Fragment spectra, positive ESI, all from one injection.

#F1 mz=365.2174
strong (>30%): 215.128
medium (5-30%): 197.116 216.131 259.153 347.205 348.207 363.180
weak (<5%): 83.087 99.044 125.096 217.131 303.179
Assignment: C17H33O8+; most likely C17H32O8 as [M+H]+. No structure assigned. It comes off at 3.4 min.
Candidates for C17H32O8 [M+H]+, with the chance of each: O=C(O)CCCCCCCC(=O)OCCOCCOCCOCCO (in silico), p=0.20 | bis[2-(2-hydroxyethoxy)ethyl] nonanedioate, O=C(CCCCCCCC(=O)OCCOCCO)OCCOCCO, p=0.03 | something else, p=0.77

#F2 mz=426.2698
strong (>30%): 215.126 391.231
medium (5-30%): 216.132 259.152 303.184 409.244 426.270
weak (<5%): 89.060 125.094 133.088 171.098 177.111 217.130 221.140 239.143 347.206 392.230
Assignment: C19H40NO9+; most likely C19H36O9 as [M+NH4]+. No structure assigned. It comes off at 3.5 min.
Candidates for C19H36O9 [M+NH4]+, with the chance of each: O=C(O)CCCCCCCC(=O)OCCOCCOCCOCCOCCO (in silico), p=0.19 | something else, p=0.81

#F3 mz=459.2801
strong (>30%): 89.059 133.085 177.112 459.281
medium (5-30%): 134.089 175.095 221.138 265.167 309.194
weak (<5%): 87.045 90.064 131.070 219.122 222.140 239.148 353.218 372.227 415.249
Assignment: Level 2: decaethylene glycol | C20H42O11 | [M+H]+ | OCCOCCOCCOCCOCCOCCOCCOCCOCCOCCO. Belongs to Organic oxygen compounds / Organooxygen compounds. It comes off at 2.5 min.

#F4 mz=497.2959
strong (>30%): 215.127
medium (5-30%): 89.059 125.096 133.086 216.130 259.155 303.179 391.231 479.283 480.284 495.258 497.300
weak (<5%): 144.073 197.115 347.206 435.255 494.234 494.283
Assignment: C23H45O11+; most likely C23H44O11 as [M+H]+. No structure assigned. It comes off at 3.6 min.
Candidates for C23H44O11 [M+H]+, with the chance of each: O=C(O)CCCCCCCC(=O)OCCOCCOCCOCCOCCOCCOCCO (in silico), p=0.17 | something else, p=0.83

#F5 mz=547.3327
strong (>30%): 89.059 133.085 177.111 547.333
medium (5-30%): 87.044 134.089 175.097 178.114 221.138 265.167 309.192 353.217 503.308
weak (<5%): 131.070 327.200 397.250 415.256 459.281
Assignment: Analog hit: undecaethylene glycol | OCCOCCOCCOCCOCCOCCOCCOCCOCCOCCOCCO | [M+H]+ | delta +44.0262 | +C2H4O. Formula C24H50O13, [M+H]+. The scaffold is a hypothesis. It comes off at 2.7 min.

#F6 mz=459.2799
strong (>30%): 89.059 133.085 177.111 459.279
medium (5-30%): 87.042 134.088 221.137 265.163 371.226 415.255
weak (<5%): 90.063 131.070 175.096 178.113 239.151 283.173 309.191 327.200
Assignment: Level 2: decaethylene glycol | C20H42O11 | [M+H]+ | C(COCCOCCOCCOCCOCCOCCO)OCCOCCOCCO. Compound class: Organic oxygen compounds / Organooxygen compounds. It comes off at 2.5 min.

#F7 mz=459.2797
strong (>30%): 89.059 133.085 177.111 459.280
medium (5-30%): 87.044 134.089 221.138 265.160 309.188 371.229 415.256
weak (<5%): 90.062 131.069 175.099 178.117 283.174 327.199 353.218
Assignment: Neutral formula C20H42O11 ([M+H]+); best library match decaethylene glycol, SMILES C(COCCOCCOCCOCCO)OCCOCCOCCOCCOCCO. (Organic oxygen compounds > Organooxygen compounds). It comes off at 2.5 min.

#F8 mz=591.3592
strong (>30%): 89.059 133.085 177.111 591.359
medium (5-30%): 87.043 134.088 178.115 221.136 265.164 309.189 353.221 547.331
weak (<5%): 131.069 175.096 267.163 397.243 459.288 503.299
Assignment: C26H54O14, [M+H]+: HO-PEG13-OH or an isomer (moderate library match). OCCOCCOCCOCCOCCOCCOCCOCCOCCOCCOCCOCCOCCO. It comes off at 2.8 min.

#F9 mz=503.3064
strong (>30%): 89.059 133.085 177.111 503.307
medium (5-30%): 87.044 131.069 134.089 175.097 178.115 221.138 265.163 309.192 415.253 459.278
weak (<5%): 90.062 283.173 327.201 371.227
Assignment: Neutral formula C22H46O12 ([M+H]+); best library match undecaethylene glycol, SMILES C(COCCOCCO)OCCOCCOCCOCCOCCOCCOCCOCCO. Compound class: Organic oxygen compounds > Organooxygen compounds. It comes off at 2.6 min.

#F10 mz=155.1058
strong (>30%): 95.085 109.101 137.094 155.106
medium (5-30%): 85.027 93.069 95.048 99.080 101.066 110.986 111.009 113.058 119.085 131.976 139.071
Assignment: C9H15O2+; most likely C9H14O2 as [M+H]+. No structure assigned. Likely class: Lactones. It comes off at 3.6 min.
Candidates for C9H14O2 [M+H]+, with the chance of each: Octahydrocoumarin, trans-(-)-, O=C1CCC2CCCCC2O1, p=0.33 | 5-pent-1-enyloxolan-2-one, CCCC=CC1CCC(=O)O1, p=0.18 | 5-(3-methylbut-1-enyl)oxolan-2-one, CC(C)C=CC1CCC(=O)O1, p=0.05 | 5-(2,2-dimethylcyclopropyl)oxolan-2-one, CC1(C)CC1C1CCC(=O)O1, p=0.03 | something else, p=0.41

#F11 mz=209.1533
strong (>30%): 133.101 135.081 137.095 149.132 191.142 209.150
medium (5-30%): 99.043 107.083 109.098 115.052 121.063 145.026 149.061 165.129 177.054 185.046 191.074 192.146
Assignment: Composition C13H21O2+; not identified further. It comes off at 2.8 min.
Candidates for C13H20O2 [M+H]+, with the chance of each: CC1=CC(=O)CC(C)(C)C1C=CC(C)O, p=0.15 | CC(=O)C=CC12OC1(C)CCCC2(C)C, p=0.14 | 2,4,4-Trimethyl-3-(3-oxobutyl)cyclohex-2-enone, CC(=O)CCC1=C(C)C(=O)CCC1(C)C, p=0.04 | something else, p=0.67

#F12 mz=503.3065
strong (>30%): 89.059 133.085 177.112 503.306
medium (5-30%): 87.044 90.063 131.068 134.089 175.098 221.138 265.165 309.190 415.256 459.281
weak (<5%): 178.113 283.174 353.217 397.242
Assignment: C22H46O12, seen as [M+H]+; assigned to undecaethylene glycol, OCCOCCOCCOCCOCCOCCOCCOCCOCCOCCOCCO. Likely class: Organooxygen compounds. It comes off at 2.6 min.
Candidates for C22H46O12 [M+H]+, with the chance of each: undecaethylene glycol, OCCOCCOCCOCCOCCOCCOCCOCCOCCOCCOCCO, p=0.95 | something else, p=0.05
